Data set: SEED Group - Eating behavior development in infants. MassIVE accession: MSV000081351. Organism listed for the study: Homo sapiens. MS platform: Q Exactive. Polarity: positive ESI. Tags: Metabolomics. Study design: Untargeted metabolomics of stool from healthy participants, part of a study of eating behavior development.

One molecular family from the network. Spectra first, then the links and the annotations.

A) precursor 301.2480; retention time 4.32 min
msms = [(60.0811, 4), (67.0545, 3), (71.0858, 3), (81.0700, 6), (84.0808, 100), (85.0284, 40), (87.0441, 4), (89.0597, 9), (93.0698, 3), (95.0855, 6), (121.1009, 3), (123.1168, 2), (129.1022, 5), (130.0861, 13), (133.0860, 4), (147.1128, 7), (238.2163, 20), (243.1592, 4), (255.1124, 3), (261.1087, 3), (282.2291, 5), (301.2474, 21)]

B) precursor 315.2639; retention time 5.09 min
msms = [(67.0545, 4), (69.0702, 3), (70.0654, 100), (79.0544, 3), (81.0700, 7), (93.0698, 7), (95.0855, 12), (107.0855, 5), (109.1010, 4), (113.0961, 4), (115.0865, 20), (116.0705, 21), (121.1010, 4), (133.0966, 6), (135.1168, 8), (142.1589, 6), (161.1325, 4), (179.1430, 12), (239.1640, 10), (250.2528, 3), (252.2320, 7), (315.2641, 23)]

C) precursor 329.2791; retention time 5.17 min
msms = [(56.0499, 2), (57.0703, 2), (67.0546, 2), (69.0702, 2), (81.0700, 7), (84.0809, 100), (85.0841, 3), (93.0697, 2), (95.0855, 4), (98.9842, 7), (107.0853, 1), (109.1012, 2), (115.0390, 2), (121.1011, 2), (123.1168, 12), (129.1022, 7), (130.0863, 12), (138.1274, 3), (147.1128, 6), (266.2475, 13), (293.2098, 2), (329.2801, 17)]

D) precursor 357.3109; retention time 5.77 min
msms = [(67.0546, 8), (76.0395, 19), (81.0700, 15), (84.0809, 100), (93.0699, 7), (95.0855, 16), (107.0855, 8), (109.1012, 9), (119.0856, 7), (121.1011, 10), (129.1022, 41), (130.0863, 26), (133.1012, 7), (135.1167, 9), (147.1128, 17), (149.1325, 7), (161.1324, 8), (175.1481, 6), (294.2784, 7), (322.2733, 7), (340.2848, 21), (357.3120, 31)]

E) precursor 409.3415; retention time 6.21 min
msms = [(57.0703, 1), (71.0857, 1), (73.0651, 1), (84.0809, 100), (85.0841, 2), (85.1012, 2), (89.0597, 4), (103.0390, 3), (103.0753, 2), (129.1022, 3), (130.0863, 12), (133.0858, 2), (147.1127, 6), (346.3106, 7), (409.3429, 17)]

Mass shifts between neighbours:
C to E: +80.0624, +C6H8
A to C: +28.0310, +C2H4
B to C: +14.0151, +CH2
C to D: +28.0318, +C2H4

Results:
C: Tentative: Lauroyl Lysine (C18H36N2O3, [M+H]+), C(=O)(O)C(N)CCCCNC(=O)CCCCCCCCCCC, or a close isomer. Alternative with the same formula: Lys-C12:0.
E: Likely formula C24H44N2O3 ([M+H]+, ion C24H45N2O3+). (p = 0.99)
A: Likely formula C16H32N2O3 ([M+H]+, ion C16H33N2O3+).
B: Formula C17H34N2O3, ion [M+H]+. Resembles Ornithine-C12:0 (CCCCCCCCCCCC(=O)NC(CCCN)C(=O)O) but not peak for peak; possibly an isomer. Chain isomers are possible.
D: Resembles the [M+H]+ spectrum of FA 20:4 amide of lysine (m/z 433.3425); the precursor differs by -C6H4. So [M+H]+ of C20H40N2O3. The scaffold is a hypothesis.
